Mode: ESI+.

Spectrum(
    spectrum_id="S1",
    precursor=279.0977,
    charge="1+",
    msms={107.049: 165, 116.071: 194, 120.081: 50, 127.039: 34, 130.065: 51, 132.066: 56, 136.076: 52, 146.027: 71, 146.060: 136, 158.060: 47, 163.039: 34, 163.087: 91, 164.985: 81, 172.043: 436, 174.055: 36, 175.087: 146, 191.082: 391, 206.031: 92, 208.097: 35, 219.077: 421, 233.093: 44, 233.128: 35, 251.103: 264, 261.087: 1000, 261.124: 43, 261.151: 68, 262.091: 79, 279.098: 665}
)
Ion C13H15N2O5+, likely [M+H]+ of C13H14N2O5; structure open. Class: Carboxylic acids and derivatives. Elutes at 36 s.
Annotated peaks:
  107.049 C7H7O+
  116.071 C5H10NO2+
  130.065 C9H8N+
  132.066 C5H10NO3+
  136.076 C8H10NO+
  146.060 C9H8NO+
  158.060 C10H8NO+
  163.087 C9H11N2O+
  175.087 C10H11N2O+
  191.082 C10H11N2O2+ loss of C3H4O3
  219.077 C11H11N2O3+ loss of C2H4O2
  233.093 C12H13N2O3+ loss of CH2O2
  251.103 C12H15N2O4+ loss of CO
  261.087 C13H13N2O4+ loss of H2O
  279.098 C13H15N2O5+ precursor

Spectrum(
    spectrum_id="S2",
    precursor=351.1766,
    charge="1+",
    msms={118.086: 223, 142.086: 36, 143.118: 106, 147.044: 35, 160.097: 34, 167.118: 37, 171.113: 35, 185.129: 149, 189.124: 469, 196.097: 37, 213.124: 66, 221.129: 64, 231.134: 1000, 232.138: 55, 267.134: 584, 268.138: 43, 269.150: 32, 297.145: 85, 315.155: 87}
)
Ion C14H27N2O8+, likely [M+H]+ of C14H26N2O8; structure open. Elutes at 36 s.
Annotated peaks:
  118.086 C5H12NO2+
  143.118 C7H15N2O+
  185.129 C9H17N2O2+
  189.124 C8H17N2O3+
  213.124 C10H17N2O3+
  221.129 C12H17N2O2+
  231.134 C10H19N2O4+
  267.134 C13H19N2O4+ loss of CH8O4
  297.145 C14H21N2O5+ loss of 3 H2O
  315.155 C14H23N2O6+ loss of 2 H2O

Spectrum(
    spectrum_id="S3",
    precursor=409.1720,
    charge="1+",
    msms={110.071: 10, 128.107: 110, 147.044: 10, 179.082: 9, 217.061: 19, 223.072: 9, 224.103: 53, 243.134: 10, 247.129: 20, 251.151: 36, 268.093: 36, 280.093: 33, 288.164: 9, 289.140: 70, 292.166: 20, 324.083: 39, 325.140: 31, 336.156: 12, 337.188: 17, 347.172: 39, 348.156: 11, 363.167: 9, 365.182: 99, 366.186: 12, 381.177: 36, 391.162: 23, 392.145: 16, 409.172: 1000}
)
Best ion formula, uncertain: C18H25N4O7+. Elutes at 36 s.
Annotated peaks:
  110.071 C5H8N3+
  128.107 C7H14NO+
  147.044 C9H7O2+
  179.082 C9H11N2O2+
  217.061 C11H9N2O3+
  223.072 C10H11N2O4+
  224.103 C10H14N3O3+
  243.134 C11H19N2O4+
  247.129 C10H19N2O5+
  251.151 C12H19N4O2+
  268.093 C11H14N3O5+
  280.093 C12H14N3O5+
  289.140 C12H21N2O6+
  292.166 C15H22N3O3+
  324.083 C13H14N3O7+ loss of C5H11N
  325.140 C15H21N2O6+ loss of C3H4N2O
  336.156 C16H22N3O5+ loss of C2H3NO2
  337.188 C16H25N4O4+ loss of C2O3
  347.172 C17H23N4O4+ loss of CH2O3
  348.156 C17H22N3O5+ loss of CH3NO2
  363.167 C17H23N4O5+ loss of CH2O2
  365.182 C17H25N4O5+ loss of CO2
  381.177 C17H25N4O6+ loss of CO
  391.162 C18H23N4O6+ loss of H2O
  392.145 C18H22N3O7+ loss of NH3
  409.172 C18H25N4O7+ precursor

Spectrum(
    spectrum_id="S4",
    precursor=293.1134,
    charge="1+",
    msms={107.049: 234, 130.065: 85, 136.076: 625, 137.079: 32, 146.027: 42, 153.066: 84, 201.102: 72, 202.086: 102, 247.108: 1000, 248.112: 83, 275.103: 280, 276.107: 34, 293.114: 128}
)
Ion C14H17N2O5+, likely [M+H]+ of C14H16N2O5; structure open. Elutes at 37 s.
Annotated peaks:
  107.049 C7H7O+
  130.065 C9H8N+
  136.076 C8H10NO+
  153.066 C7H9N2O2+
  201.102 C12H13N2O+ loss of C2H4O4
  202.086 C12H12NO2+ loss of C2H5NO3
  247.108 C13H15N2O3+ loss of CH2O2
  275.103 C14H15N2O4+ loss of H2O
  293.114 C14H17N2O5+ precursor
Chance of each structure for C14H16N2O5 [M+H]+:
  O=C(O)CCC1NC(=O)C(Cc2ccc(O)cc2)NC1=O (in silico) (17%)
  something else (83%)

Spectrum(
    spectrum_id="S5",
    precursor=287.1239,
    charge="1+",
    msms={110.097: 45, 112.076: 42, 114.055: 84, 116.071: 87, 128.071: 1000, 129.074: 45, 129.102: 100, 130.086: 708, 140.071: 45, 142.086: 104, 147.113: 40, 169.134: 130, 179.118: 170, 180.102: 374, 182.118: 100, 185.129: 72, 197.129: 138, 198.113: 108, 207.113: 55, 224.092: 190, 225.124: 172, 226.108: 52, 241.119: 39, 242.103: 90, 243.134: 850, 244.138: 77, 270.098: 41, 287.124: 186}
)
Composition C12H19N2O6+; not identified further. Class: Carboxylic acids and derivatives. Elutes at 37 s.
Annotated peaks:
  110.097 C7H12N+
  112.076 C6H10NO+
  114.055 C5H8NO2+
  116.071 C5H10NO2+
  128.071 C6H10NO2+
  129.102 C6H13N2O+
  130.086 C6H12NO2+
  140.071 C7H10NO2+
  142.086 C7H12NO2+
  169.134 C9H17N2O+
  179.118 C10H15N2O+
  180.102 C10H14NO2+
  182.118 C10H16NO2+
  185.129 C9H17N2O2+
  197.129 C10H17N2O2+ loss of C2H2O4
  198.113 C10H16NO3+ loss of C2H3NO3
  207.113 C11H15N2O2+ loss of CH4O4
  224.092 C11H14NO4+ loss of CH5NO2
  225.124 C11H17N2O3+ loss of CH2O3
  226.108 C11H16NO4+ loss of CH3NO2
  242.103 C11H16NO5+ loss of CH3NO
  243.134 C11H19N2O4+ loss of CO2
  270.098 C12H16NO6+ loss of NH3
  287.124 C12H19N2O6+ precursor

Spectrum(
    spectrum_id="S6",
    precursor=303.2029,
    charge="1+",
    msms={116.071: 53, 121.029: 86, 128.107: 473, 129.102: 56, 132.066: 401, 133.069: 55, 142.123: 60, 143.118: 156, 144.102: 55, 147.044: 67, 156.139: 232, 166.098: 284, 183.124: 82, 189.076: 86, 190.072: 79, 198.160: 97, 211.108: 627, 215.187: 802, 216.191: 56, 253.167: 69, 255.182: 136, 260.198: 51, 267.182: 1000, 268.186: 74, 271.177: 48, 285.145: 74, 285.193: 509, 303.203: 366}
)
Composition C13H27N4O4+; not identified further. This ion alone may not settle the call. Elutes at 38 s.
Annotated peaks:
  116.071 C5H10NO2+
  121.029 C7H5O2+
  128.107 C7H14NO+
  129.102 C6H13N2O+
  132.066 C5H10NO3+
  142.123 C8H16NO+
  143.118 C7H15N2O+
  144.102 C7H14NO2+
  147.044 C9H7O2+
  156.139 C9H18NO+
  166.098 C8H12N3O+
  183.124 C8H15N4O+
  198.160 C10H20N3O+
  211.108 C10H15N2O3+ loss of C3H12N2O
  215.187 C10H23N4O+ loss of C3H4O3
  253.167 C12H21N4O2+ loss of CH6O2
  255.182 C12H23N4O2+ loss of CH4O2
  260.198 C12H26N3O3+ loss of HNCO
  267.182 C13H23N4O2+ loss of 2 H2O
  271.177 C12H23N4O3+ loss of CH4O
  285.193 C13H25N4O3+ loss of H2O
  303.203 C13H27N4O4+ precursor

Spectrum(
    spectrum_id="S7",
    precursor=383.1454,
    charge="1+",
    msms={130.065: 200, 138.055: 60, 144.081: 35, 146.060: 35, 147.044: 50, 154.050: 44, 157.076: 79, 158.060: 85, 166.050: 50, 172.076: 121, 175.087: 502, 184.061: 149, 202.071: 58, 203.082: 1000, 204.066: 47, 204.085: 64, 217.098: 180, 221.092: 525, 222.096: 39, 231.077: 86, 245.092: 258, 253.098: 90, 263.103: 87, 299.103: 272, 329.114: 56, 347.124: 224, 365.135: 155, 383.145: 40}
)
Ion C17H23N2O8+, likely [M+H]+ of C17H22N2O8; structure open. Elutes at 38 s.
Annotated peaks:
  130.065 C9H8N+
  138.055 C7H8NO2+
  147.044 C9H7O2+
  154.050 C7H8NO3+
  157.076 C10H9N2+
  158.060 C10H8NO+
  166.050 C8H8NO3+
  172.076 C11H10NO+
  175.087 C10H11N2O+
  184.061 C8H10NO4+
  202.071 C8H12NO5+
  203.082 C11H11N2O2+
  204.066 C11H10NO3+
  217.098 C12H13N2O2+
  221.092 C11H13N2O3+
  231.077 C12H11N2O3+
  245.092 C13H13N2O3+
  253.098 C15H13N2O2+
  263.103 C13H15N2O4+
  299.103 C16H15N2O4+ loss of CH8O4
  329.114 C17H17N2O5+ loss of 3 H2O
  347.124 C17H19N2O6+ loss of 2 H2O
  365.135 C17H21N2O7+ loss of H2O
  383.145 C17H23N2O8+ precursor

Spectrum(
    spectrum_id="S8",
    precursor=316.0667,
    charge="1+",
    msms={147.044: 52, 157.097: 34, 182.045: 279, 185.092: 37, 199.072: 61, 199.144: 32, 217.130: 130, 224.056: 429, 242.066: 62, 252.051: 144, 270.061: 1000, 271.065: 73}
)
Ion C12H14NO9+, likely [M+H]+ of C12H13NO9; structure open. Elutes at 39 s.
Annotated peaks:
  147.044 C9H7O2+
  182.045 C8H8NO4+
  224.056 C10H10NO5+ loss of C2H4O4
  242.066 C10H12NO6+ loss of C2H2O3
  252.051 C11H10NO6+ loss of CH2O2 + H2O
  270.061 C11H12NO7+ loss of CH2O2

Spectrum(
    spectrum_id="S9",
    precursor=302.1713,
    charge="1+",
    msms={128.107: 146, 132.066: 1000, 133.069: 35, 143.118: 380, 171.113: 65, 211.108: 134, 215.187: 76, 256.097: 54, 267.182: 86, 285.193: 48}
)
Ion C13H24N3O5+, likely [M+H]+ of C13H23N3O5; structure open. Class: Carboxylic acids and derivatives. Elutes at 40 s.
Annotated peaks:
  128.107 C7H14NO+
  132.066 C5H10NO3+
  143.118 C7H15N2O+
  171.113 C8H15N2O2+
  211.108 C10H15N2O3+ loss of C3H9NO2
Chance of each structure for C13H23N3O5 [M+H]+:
  CC(C)CC(NC(=O)CN)C(=O)N1CC(O)CC1C(=O)O (10%)
  CCC(C)C(NC(=O)CN)C(=O)N1CC(O)CC1C(=O)O (in silico) (5%)
  something else (85%)

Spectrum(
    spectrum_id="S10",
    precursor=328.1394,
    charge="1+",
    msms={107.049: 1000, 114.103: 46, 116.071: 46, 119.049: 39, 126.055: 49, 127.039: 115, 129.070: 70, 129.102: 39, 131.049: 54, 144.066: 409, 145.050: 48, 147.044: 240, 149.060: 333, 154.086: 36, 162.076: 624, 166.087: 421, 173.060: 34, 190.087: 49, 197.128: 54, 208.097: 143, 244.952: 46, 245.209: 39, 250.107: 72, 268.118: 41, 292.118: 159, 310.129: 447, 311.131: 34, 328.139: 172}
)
Ion C15H22NO7+, likely [M+H]+ of C15H21NO7; structure open. Elutes at 44 s.
Annotated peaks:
  107.049 C7H7O+
  116.071 C5H10NO2+
  126.055 C6H8NO2+
  127.039 C6H7O3+
  129.070 C10H9+
  131.049 C9H7O+
  144.066 C6H10NO3+
  145.050 C6H9O4+
  147.044 C9H7O2+
  149.060 C9H9O2+
  162.076 C6H12NO4+
  166.087 C9H12NO2+
  190.087 C11H12NO2+
  208.097 C11H14NO3+
  250.107 C13H16NO4+ loss of C2H6O3
  268.118 C13H18NO5+ loss of C2H4O2
  292.118 C15H18NO5+ loss of 2 H2O
  310.129 C15H20NO6+ loss of H2O
  328.139 C15H22NO7+ precursor

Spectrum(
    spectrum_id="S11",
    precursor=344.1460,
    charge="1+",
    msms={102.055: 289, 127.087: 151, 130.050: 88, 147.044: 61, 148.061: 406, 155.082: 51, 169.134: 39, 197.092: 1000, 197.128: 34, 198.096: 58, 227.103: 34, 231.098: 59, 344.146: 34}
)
Ion C14H22N3O7+, likely [M+H]+ of C14H21N3O7; structure open. Elutes at 46 s.
Annotated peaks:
  102.055 C4H8NO2+
  127.087 C6H11N2O+
  130.050 C5H8NO3+
  147.044 C9H7O2+
  148.061 C5H10NO4+
  155.082 C7H11N2O2+
  197.092 C9H13N2O3+
  231.098 C9H15N2O5+
  344.146 C14H22N3O7+ precursor

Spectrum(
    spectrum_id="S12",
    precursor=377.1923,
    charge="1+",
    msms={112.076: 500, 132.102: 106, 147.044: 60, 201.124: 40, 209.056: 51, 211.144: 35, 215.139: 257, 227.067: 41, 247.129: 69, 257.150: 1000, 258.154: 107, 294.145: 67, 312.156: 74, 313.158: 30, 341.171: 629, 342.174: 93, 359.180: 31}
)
Ion C16H29N2O8+, likely [M+H]+ of C16H28N2O8; structure open. Elutes at 58 s.
Annotated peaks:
  112.076 C6H10NO+
  132.102 C6H14NO2+
  147.044 C9H7O2+
  201.124 C9H17N2O3+
  215.139 C10H19N2O3+
  247.129 C10H19N2O5+
  257.150 C12H21N2O4+
  341.171 C16H25N2O6+ loss of 2 H2O

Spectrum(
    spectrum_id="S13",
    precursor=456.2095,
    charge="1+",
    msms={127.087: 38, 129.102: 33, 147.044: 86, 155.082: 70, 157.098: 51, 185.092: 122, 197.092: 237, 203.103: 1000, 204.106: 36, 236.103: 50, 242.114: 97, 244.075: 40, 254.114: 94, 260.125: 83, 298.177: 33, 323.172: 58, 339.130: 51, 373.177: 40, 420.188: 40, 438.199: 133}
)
Ion C19H30N5O8+, likely [M+H]+ of C19H29N5O8; structure open. Elutes at 60 s.
Annotated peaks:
  147.044 C9H7O2+
  155.082 C7H11N2O2+
  157.098 C7H13N2O2+
  185.092 C8H13N2O3+
  197.092 C9H13N2O3+
  203.103 C8H15N2O4+
  236.103 C11H14N3O3+
  242.114 C10H16N3O4+
  244.075 C17H10NO+
  254.114 C11H16N3O4+
  260.125 C10H18N3O5+
  323.172 C15H23N4O4+
  339.130 C14H19N4O6+
  438.199 C19H28N5O7+ loss of H2O

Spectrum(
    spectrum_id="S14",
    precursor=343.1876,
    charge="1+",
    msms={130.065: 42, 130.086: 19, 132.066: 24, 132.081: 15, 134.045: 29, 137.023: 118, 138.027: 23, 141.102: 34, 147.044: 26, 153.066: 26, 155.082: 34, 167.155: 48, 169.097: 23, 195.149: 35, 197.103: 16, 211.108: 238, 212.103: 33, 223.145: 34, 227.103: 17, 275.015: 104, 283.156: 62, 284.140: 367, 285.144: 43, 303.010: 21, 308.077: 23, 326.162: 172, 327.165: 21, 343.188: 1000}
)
Ion C17H23N6O2+, likely [M+H]+ of C17H22N6O2; structure open. Elutes at 67 s.
Annotated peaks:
  130.065 C9H8N+
  130.086 C6H12NO2+
  132.081 C9H10N+
  141.102 C7H13N2O+
  147.044 C9H7O2+
  153.066 C7H9N2O2+
  155.082 C7H11N2O2+
  167.155 C10H19N2+
  169.097 C8H13N2O2+
  195.149 C11H19N2O+
  197.103 C8H13N4O2+
  223.145 C12H19N2O2+
  283.156 C16H19N4O+ loss of CH4N2O
  284.140 C16H18N3O2+ loss of CH5N3
  326.162 C17H20N5O2+ loss of NH3
  343.188 C17H23N6O2+ precursor

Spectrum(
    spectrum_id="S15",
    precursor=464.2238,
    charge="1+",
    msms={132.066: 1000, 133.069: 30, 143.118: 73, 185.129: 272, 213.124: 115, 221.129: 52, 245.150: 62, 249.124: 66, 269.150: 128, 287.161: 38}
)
Ion C19H34N3O10+, likely [M+H]+ of C19H33N3O10; structure open. Elutes at 69 s.
Annotated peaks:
  132.066 C5H10NO3+
  143.118 C7H15N2O+
  185.129 C9H17N2O2+
  213.124 C10H17N2O3+
  221.129 C12H17N2O2+
  245.150 C11H21N2O4+
  249.124 C13H17N2O3+
  269.150 C13H21N2O4+

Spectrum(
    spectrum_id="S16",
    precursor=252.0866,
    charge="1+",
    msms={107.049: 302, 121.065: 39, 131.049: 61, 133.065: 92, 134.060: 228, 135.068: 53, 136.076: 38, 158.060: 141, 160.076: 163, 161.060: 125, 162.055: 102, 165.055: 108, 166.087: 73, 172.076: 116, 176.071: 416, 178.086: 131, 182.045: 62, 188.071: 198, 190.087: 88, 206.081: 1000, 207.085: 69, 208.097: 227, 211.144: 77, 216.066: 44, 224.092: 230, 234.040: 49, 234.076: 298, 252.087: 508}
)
Ion C12H14NO5+, likely [M+H]+ of C12H13NO5; structure open. Elutes at 70 s.
Annotated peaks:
  107.049 C7H7O+
  131.049 C9H7O+
  133.065 C9H9O+
  134.060 C8H8NO+
  158.060 C10H8NO+ loss of C2H6O4
  160.076 C10H10NO+ loss of C2H4O4
  161.060 C10H9O2+ loss of C2H5NO3
  162.055 C9H8NO2+ loss of C3H6O3
  165.055 C9H9O3+ loss of C3H5NO2
  166.087 C9H12NO2+ loss of C3H2O3
  172.076 C11H10NO+ loss of CH4O4
  176.071 C10H10NO2+ loss of C2H4O3
  178.086 C10H12NO2+ loss of C2H2O3
  182.045 C8H8NO4+ loss of C4H6O
  188.071 C11H10NO2+ loss of CH2O2 + H2O
  190.087 C11H12NO2+ loss of CH2O3
  206.081 C11H12NO3+ loss of CH2O2
  208.097 C11H14NO3+ loss of CO2
  216.066 C12H10NO3+ loss of 2 H2O
  224.092 C11H14NO4+ loss of CO
  234.076 C12H12NO4+ loss of H2O
  252.087 C12H14NO5+ precursor
Chance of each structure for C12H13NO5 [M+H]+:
  O=C(O)C(Cc1ccc(O)cc1)NC(=O)C1CO1 (42%)
  something else (58%)

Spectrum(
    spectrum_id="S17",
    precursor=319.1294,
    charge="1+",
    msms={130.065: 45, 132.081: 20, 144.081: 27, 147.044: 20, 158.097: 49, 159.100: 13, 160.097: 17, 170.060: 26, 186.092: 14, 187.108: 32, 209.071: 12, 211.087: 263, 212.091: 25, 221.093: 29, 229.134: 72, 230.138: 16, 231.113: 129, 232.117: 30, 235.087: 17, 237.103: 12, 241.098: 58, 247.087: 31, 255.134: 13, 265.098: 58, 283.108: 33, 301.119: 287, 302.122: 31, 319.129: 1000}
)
Best ion formula, uncertain: C16H19N2O5+. Elutes at 90 s.
Annotated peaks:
  130.065 C9H8N+
  132.081 C9H10N+
  144.081 C10H10N+
  147.044 C9H7O2+
  158.097 C11H12N+
  160.097 C7H14NO3+
  170.060 C11H8NO+
  186.092 C12H12NO+
  187.108 C8H15N2O3+
  209.071 C13H9N2O+
  211.087 C13H11N2O+
  221.093 C11H13N2O3+ loss of C5H6O2
  229.134 C14H17N2O+ loss of C2H2O4
  231.113 C13H15N2O2+ loss of C3H4O3
  235.087 C15H11N2O+ loss of CH8O4
  237.103 C15H13N2O+ loss of CH6O4
  241.098 C14H13N2O2+ loss of C2H6O3
  247.087 C16H11N2O+ loss of H8O4
  265.098 C16H13N2O2+ loss of 3 H2O
  283.108 C16H15N2O3+ loss of 2 H2O
  301.119 C16H17N2O4+ loss of H2O
  319.129 C16H19N2O5+ precursor

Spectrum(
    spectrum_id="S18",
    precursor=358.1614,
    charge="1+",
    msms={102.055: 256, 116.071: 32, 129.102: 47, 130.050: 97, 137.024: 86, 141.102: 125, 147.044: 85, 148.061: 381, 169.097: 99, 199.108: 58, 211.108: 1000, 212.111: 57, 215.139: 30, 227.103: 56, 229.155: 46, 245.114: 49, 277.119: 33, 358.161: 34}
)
Best ion formula, uncertain: C15H24N3O7+. Elutes at 95 s.
Annotated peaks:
  102.055 C4H8NO2+
  129.102 C6H13N2O+
  130.050 C5H8NO3+
  137.024 C7H5O3+
  141.102 C7H13N2O+
  147.044 C9H7O2+
  148.061 C5H10NO4+
  169.097 C8H13N2O2+
  199.108 C9H15N2O3+
  211.108 C10H15N2O3+
  227.103 C10H15N2O4+
  229.155 C11H21N2O3+
  245.114 C10H17N2O5+
  358.161 C15H24N3O7+ precursor

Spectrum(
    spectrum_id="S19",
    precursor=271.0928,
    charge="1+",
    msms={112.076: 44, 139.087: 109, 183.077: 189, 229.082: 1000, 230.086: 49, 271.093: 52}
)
Ion C11H15N2O6+, likely [M+H]+ of C11H14N2O6; structure open. Class: Carboxylic acids and derivatives. Elutes at 96 s.
Annotated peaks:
  112.076 C6H10NO+
  139.087 C7H11N2O+
  183.077 C8H11N2O3+ loss of C3H4O3
  229.082 C9H13N2O5+ loss of C2H2O
  271.093 C11H15N2O6+ precursor

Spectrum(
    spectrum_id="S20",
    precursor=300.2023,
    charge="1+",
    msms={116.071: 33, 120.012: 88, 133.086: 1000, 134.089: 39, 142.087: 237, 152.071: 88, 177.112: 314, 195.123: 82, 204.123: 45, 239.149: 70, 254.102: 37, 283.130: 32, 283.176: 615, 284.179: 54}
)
Composition C12H30NO7+; not identified further. Elutes at 96 s.
Annotated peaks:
  133.086 C6H13O3+
  152.071 C8H10NO2+
  195.123 C8H19O5+
  204.123 C9H18NO4+ loss of C3H12O3
  239.149 C10H23O6+ loss of C2H7NO
  283.176 C12H27O7+ loss of NH3

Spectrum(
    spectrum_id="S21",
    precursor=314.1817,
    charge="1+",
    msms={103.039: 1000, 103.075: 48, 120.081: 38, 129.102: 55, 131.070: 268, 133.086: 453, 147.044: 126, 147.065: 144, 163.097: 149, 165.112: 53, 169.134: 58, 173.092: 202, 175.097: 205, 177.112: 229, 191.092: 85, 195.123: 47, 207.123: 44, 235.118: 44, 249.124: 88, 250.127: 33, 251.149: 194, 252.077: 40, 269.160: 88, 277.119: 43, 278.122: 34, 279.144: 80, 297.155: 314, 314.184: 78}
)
Ion C12H28NO8+, likely [M+NH4]+ of C12H24O8; structure open. Elutes at 103 s.
Annotated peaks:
  103.039 C4H7O3+
  103.075 C5H11O2+
  131.070 C6H11O3+
  133.086 C6H13O3+
  147.044 C9H7O2+
  147.065 C6H11O4+
  163.097 C7H15O4+
  165.112 C7H17O4+
  177.112 C8H17O4+
  195.123 C8H19O5+
  207.123 C9H19O5+
  235.118 C10H19O6+ loss of C2H9NO2
  251.149 C11H23O6+ loss of CH5NO2
  269.160 C11H25O7+ loss of CH3NO
  279.144 C12H23O7+ loss of H2O + NH3
  297.155 C12H25O8+ loss of NH3
  314.184 C12H28NO8+ precursor

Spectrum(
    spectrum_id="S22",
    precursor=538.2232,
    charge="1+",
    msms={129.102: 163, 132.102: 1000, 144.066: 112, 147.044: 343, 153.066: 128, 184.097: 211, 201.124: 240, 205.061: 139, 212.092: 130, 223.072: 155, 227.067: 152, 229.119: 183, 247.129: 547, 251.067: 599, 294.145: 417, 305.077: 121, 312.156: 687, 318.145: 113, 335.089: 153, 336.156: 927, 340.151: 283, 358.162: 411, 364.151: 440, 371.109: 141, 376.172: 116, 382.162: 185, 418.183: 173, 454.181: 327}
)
Ion C21H36N3O13+, likely [M+H]+ of C21H35N3O13; structure open. Elutes at 103 s.
Annotated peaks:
  129.102 C6H13N2O+
  132.102 C6H14NO2+
  144.066 C6H10NO3+
  147.044 C9H7O2+
  153.066 C7H9N2O2+
  184.097 C9H14NO3+
  201.124 C9H17N2O3+
  205.061 C10H9N2O3+
  212.092 C10H14NO4+
  223.072 C10H11N2O4+
  227.067 C9H11N2O5+
  229.119 C10H17N2O4+
  247.129 C10H19N2O5+
  251.067 C11H11N2O5+
  294.145 C14H20N3O4+
  312.156 C14H22N3O5+
  336.156 C18H24O6+•
  340.151 C15H22N3O6+
  358.162 C15H24N3O7+
  364.151 C19H24O7+•
  376.172 C15H26N3O8+
  382.162 C19H26O8+•
  418.183 C17H28N3O9+
  454.181 C20H28N3O9+ loss of CH8O4

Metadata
Organism or sample type: Brevibacillus sp. BC25
Instrument: Q Exactive
Study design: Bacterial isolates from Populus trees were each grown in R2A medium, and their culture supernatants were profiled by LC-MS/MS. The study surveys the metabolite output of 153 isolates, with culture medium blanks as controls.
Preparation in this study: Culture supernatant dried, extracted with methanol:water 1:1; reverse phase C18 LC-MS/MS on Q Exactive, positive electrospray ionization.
Strain: Brevibacillus sp. BC25
Material: culture supernatant
Medium: R2A
Method: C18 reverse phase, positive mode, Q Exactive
Extract: methanol-water (1:1)
Data set: Populus trees 153 microbial isolates
